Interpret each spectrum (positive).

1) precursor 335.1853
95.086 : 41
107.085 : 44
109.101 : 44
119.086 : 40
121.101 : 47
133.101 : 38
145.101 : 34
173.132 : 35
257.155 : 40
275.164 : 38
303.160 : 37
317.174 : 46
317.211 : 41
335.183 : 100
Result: Unknown. Elutes at 9.4 min.

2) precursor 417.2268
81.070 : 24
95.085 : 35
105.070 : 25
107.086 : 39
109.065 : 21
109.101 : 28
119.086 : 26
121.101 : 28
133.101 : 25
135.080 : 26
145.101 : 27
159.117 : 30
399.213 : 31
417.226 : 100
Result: Ion formula C24H33O6+; adduct and structure open. Elutes at 9.4 min.
Annotated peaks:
- 81.070 C6H9+
- 95.085 C7H11+
- 105.070 C8H9+
- 107.086 C8H11+
- 109.065 C7H9O+
- 109.101 C8H13+
- 119.086 C9H11+
- 121.101 C9H13+
- 133.101 C10H13+
- 135.080 C9H11O+
- 145.101 C11H13+
- 159.117 C12H15+
- 417.226 precursor

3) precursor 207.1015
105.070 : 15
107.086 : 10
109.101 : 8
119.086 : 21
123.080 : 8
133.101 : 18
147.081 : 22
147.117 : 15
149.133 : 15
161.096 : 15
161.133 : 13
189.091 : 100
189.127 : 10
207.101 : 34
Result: Likely formula C12H14O3 ([M+H]+, ion C12H15O3+). Elutes at 9.4 min.
Annotated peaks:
- 105.070 C8H9+ loss of C4H6O3
- 107.086 C8H11+ loss of C4H4O3
- 109.101 C8H13+ loss of C4H2O3
- 119.086 C9H11+ loss of C3H4O3
- 123.080 C8H11O+ loss of C4H4O2
- 133.101 C10H13+ loss of C2H2O3
- 147.081 C10H11O+ loss of C2H4O2
- 161.096 C11H13O+ loss of CH2O2
- 189.091 C12H13O2+ loss of H2O
- 207.101 precursor

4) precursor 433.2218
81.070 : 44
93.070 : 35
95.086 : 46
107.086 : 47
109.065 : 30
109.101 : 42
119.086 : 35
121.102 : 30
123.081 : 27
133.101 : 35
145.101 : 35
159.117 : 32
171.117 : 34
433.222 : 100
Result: Ion formula C24H33O7+; adduct and structure open. Elutes at 9.4 min.
Annotated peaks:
- 81.070 C6H9+
- 93.070 C7H9+
- 95.086 C7H11+
- 107.086 C8H11+
- 109.065 C7H9O+
- 109.101 C8H13+
- 119.086 C9H11+
- 121.102 C9H13+
- 123.081 C8H11O+
- 133.101 C10H13+
- 145.101 C11H13+
- 159.117 C12H15+
- 171.117 C13H15+
- 433.222 precursor

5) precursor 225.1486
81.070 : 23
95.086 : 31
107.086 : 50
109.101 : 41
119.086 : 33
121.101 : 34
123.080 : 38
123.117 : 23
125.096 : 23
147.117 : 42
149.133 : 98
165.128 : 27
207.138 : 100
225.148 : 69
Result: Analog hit: 5-(6-Methyl-6-hydroxyheptyl)furan-2(5H)-one | CC(C)(O)CCCCCC1C=CC(=O)O1 | [M+H-H2O]+ | delta +30.0106 | +CH2O. That gives C13H21O3+. The formula is firmer than the structure. Elutes at 9.5 min.
Annotated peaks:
- 81.070 C6H9+ loss of C7H12O3
- 95.086 C7H11+ loss of C6H10O3
- 107.086 C8H11+ loss of C5H10O3
- 109.101 C8H13+ loss of C5H8O3
- 119.086 C9H11+ loss of C4H10O3
- 121.101 C9H13+ loss of C4H8O3
- 123.080 C8H11O+ loss of C5H10O2
- 123.117 C9H15+ loss of C4H6O3
- 125.096 C8H13O+ loss of C5H8O2
- 147.117 C11H15+ loss of C2H6O3
- 149.133 C11H17+ loss of C2H4O3
- 165.128 C11H17O+ loss of C2H4O2
- 207.138 C13H19O2+ loss of H2O
- 225.148 precursor

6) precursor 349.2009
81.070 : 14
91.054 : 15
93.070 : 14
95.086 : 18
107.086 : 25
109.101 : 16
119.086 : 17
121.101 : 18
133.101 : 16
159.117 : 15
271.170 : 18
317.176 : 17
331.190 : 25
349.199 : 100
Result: Unassigned. Elutes at 9.5 min.

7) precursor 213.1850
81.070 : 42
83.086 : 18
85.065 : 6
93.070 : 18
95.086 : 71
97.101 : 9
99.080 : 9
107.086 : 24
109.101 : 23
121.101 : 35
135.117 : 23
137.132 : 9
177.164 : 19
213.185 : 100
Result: Likely formula C13H24O2 ([M+H]+, ion C13H25O2+). Elutes at 9.5 min.
Annotated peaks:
- 81.070 C6H9+ loss of C7H16O2
- 83.086 C6H11+ loss of C7H14O2
- 85.065 C5H9O+ loss of C8H16O
- 93.070 C7H9+ loss of C6H16O2
- 95.086 C7H11+ loss of C6H14O2
- 97.101 C7H13+ loss of C6H12O2
- 99.080 C6H11O+ loss of C7H14O
- 107.086 C8H11+ loss of C5H14O2
- 109.101 C8H13+ loss of C5H12O2
- 135.117 C10H15+ loss of C3H10O2
- 137.132 C10H17+ loss of C3H8O2
- 177.164 C13H21+ loss of 2 H2O
- 213.185 precursor

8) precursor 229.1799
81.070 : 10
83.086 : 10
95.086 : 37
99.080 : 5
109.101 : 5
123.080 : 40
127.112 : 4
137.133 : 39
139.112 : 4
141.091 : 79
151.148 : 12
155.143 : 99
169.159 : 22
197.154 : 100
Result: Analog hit: Methyl jasmonate | CCC=CCC1C(=O)CCC1CC(=O)OC | [M+H]+ | delta +4.0313 | +H4. Likely C13H24O3, observed as [M+H]+. Treat the relationship as a lead only. Elutes at 9.6 min.
Annotated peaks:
- 81.070 C6H9+ loss of C7H16O3
- 83.086 C6H11+ loss of C7H14O3
- 95.086 C7H11+ loss of C6H14O3
- 99.080 C6H11O+ loss of C7H14O2
- 109.101 C8H13+ loss of C5H12O3
- 123.080 C8H11O+ loss of C5H14O2
- 127.112 C8H15O+ loss of C5H10O2
- 137.133 C10H17+ loss of C3H8O3
- 141.091 C8H13O2+ loss of C5H12O
- 151.148 C11H19+ loss of C2H6O3
- 155.143 C10H19O+ loss of C3H6O2
- 169.159 C11H21O+ loss of C2H4O2
- 197.154 C12H21O2+ loss of CH4O

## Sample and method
Source given for the study: environmental samples
MS platform: Q Exactive
Preparation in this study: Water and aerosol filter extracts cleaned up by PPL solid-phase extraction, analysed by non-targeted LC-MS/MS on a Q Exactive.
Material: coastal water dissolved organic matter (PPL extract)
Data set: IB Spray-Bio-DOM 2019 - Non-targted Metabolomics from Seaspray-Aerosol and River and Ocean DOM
